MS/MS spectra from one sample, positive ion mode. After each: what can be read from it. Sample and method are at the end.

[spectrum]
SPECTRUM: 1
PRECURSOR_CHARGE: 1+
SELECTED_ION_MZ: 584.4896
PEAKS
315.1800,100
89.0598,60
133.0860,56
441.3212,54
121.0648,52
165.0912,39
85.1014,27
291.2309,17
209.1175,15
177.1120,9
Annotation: Likely formula C34H62O6 ([M+NH4]+, ion C34H66NO6+). Eluted at 6.3 min.
Peaks:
- 85.1014 = C6H13+
- 121.0648 = C8H9O+
- 165.0912 = C10H13O2+
- 209.1175 = C12H17O3+
- 291.2309 = C19H31O2+
- 315.1800 = C16H27O6+
- 441.3212 = C25H45O6+

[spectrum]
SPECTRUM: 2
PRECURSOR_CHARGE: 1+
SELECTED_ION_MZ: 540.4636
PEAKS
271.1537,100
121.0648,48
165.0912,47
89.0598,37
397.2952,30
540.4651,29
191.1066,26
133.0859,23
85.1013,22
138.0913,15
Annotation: Likely formula C32H58O5 ([M+NH4]+, ion C32H62NO5+). Eluted at 6.3 min.
Peaks:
- 85.1013 = C6H13+
- 121.0648 = C8H9O+
- 165.0912 = C10H13O2+
- 191.1066 = C12H15O2+
- 271.1537 = C14H23O5+
- 397.2952 = C23H41O5+
- 540.4651 = C32H62NO5+ precursor

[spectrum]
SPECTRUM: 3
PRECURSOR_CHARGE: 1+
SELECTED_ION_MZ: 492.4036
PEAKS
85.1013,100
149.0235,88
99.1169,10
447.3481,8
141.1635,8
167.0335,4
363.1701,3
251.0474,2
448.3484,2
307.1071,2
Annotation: Likely formula C30H50O4 ([M+NH4]+, ion C30H54NO4+). Likely class: Benzene and substituted derivatives. Eluted at 6.4 min.
Possible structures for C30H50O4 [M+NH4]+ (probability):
- Diundecyl phthalate, CCCCCCCCCCCOC(=O)c1ccccc1C(=O)OCCCCCCCCCCC 4%
- bis(9-methyldecyl) benzene-1,4-dicarboxylate, CC(C)CCCCCCCCOC(=O)c1ccc(C(=O)OCCCCCCCCC(C)C)cc1 3%
- CCCCCCCCCCCCOC(=O)c1ccc(C(=O)OCCCCCCCCCC)cc1 (in silico) 3%
- other 90%
Peaks:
- 85.1013 = C6H13+
- 99.1169 = C7H15+
- 141.1635 = C10H21+
- 149.0235 = C8H5O3+
- 167.0335 = C8H7O4+
- 447.3481 = C28H47O4+ (loss of C2H7N)

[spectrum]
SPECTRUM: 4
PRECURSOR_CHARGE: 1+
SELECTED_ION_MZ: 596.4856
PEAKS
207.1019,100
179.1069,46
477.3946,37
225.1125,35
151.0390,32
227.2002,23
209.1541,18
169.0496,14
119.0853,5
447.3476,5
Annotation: Likely formula C35H62O6 ([M+NH4]+, ion C35H66NO6+). Eluted at 6.6 min.
Peaks:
- 119.0853 = C9H11+
- 151.0390 = C8H7O3+
- 169.0496 = C8H9O4+
- 179.1069 = C11H15O2+
- 207.1019 = C12H15O3+
- 209.1541 = C13H21O2+
- 225.1125 = C12H17O4+
- 227.2002 = C14H27O2+
- 477.3946 = C30H53O4+

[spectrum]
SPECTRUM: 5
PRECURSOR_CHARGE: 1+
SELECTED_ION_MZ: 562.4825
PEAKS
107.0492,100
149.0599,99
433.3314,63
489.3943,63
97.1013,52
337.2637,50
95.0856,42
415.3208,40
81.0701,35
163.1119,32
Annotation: Likely formula C35H60O4 ([M+NH4]+, ion C35H64NO4+). Eluted at 6.7 min.
Peaks:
- 81.0701 = C6H9+
- 95.0856 = C7H11+
- 97.1013 = C7H13+
- 107.0492 = C7H7O+
- 149.0599 = C9H9O2+
- 163.1119 = C11H15O+
- 433.3314 = C27H45O4+
- 489.3943 = C31H53O4+ (loss of C4H11N)

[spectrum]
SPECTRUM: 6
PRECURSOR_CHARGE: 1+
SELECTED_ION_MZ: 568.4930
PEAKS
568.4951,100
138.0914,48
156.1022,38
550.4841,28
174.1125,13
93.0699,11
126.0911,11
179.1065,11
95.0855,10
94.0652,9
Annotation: The ion is C34H66NO5+. Eluted at 6.9 min.
Peaks:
- 93.0699 = C7H9+
- 94.0652 = C6H8N+
- 95.0855 = C7H11+
- 126.0911 = C7H12NO+
- 138.0914 = C8H12NO+
- 156.1022 = C8H14NO2+
- 174.1125 = C8H16NO3+
- 179.1065 = C11H15O2+
- 550.4841 = C34H64NO4+ (loss of H2O)
- 568.4951 = C34H66NO5+ precursor

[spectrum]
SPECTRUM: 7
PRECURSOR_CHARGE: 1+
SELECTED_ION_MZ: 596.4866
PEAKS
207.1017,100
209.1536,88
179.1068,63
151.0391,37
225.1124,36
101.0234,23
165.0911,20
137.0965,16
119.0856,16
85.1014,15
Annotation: Likely formula C35H62O6 ([M+NH4]+, ion C35H66NO6+). Eluted at 7.0 min.
Peaks:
- 85.1014 = C6H13+
- 101.0234 = C4H5O3+
- 119.0856 = C9H11+
- 137.0965 = C9H13O+
- 151.0391 = C8H7O3+
- 165.0911 = C10H13O2+
- 179.1068 = C11H15O2+
- 207.1017 = C12H15O3+
- 209.1536 = C13H21O2+
- 225.1124 = C12H17O4+

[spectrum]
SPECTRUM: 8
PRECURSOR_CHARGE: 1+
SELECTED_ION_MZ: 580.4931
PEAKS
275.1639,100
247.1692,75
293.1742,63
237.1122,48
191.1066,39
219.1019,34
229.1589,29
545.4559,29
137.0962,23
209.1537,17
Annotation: Likely formula C35H62O5 ([M+NH4]+, ion C35H66NO5+). Eluted at 7.1 min.
Peaks:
- 137.0962 = C9H13O+
- 191.1066 = C12H15O2+
- 209.1537 = C13H21O2+
- 219.1019 = C13H15O3+
- 229.1589 = C16H21O+
- 237.1122 = C13H17O4+
- 247.1692 = C16H23O2+
- 275.1639 = C17H23O3+
- 293.1742 = C17H25O4+
- 545.4559 = C35H61O4+ (loss of H2O + NH3)

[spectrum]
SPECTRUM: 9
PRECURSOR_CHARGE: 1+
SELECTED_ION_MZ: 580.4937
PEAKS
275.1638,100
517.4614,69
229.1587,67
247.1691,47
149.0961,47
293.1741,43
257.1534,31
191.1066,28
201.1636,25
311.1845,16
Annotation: Likely formula C35H62O5 ([M+NH4]+, ion C35H66NO5+). Eluted at 7.2 min.
Peaks:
- 149.0961 = C10H13O+
- 191.1066 = C12H15O2+
- 201.1636 = C15H21+
- 229.1587 = C16H21O+
- 247.1691 = C16H23O2+
- 257.1534 = C17H21O2+
- 275.1638 = C17H23O3+
- 293.1741 = C17H25O4+
- 311.1845 = C17H27O5+
- 517.4614 = C34H61O3+ (loss of CH5NO2)

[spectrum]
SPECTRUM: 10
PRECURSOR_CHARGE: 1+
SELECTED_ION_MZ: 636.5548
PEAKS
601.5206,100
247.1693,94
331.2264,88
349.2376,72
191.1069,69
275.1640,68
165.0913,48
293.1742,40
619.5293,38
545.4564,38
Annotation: Likely formula C39H70O5 ([M+NH4]+, ion C39H74NO5+). Eluted at 7.3 min.
Peaks:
- 165.0913 = C10H13O2+
- 191.1069 = C12H15O2+
- 247.1693 = C16H23O2+
- 275.1640 = C17H23O3+
- 293.1742 = C17H25O4+
- 331.2264 = C21H31O3+
- 349.2376 = C21H33O4+
- 601.5206 = C39H69O4+ (loss of H2O + NH3)
- 619.5293 = C39H71O5+ (loss of NH3)

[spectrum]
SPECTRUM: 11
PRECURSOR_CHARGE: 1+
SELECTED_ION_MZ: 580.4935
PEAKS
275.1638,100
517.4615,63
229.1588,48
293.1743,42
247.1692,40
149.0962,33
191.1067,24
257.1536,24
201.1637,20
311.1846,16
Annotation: Likely formula C35H62O5 ([M+NH4]+, ion C35H66NO5+). Eluted at 7.3 min.
Peaks:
- 149.0962 = C10H13O+
- 191.1067 = C12H15O2+
- 201.1637 = C15H21+
- 229.1588 = C16H21O+
- 247.1692 = C16H23O2+
- 257.1536 = C17H21O2+
- 275.1638 = C17H23O3+
- 293.1743 = C17H25O4+
- 311.1846 = C17H27O5+
- 517.4615 = C34H61O3+ (loss of CH5NO2)

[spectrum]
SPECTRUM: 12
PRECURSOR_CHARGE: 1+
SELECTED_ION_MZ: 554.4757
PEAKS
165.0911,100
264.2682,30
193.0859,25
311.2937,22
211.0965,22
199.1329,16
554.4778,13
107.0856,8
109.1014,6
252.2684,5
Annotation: The ion is C33H64NO5+. Eluted at 7.3 min.
Peaks:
- 107.0856 = C8H11+
- 109.1014 = C8H13+
- 165.0911 = C10H13O2+
- 193.0859 = C11H13O3+
- 199.1329 = C11H19O3+
- 211.0965 = C11H15O4+
- 252.2684 = C17H34N+
- 264.2682 = C18H34N+
- 311.2937 = C20H39O2+
- 554.4778 = C33H64NO5+ precursor

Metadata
Species: Amycolatopsis
Instrument: Q-Exactive
Preparation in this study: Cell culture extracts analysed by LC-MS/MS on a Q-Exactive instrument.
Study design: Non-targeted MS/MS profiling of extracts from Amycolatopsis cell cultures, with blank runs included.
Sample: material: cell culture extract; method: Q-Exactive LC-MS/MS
Dataset: Amycolatopsis Extracts
Keywords: Amycolatopsis, LC-MS/MS, extracts
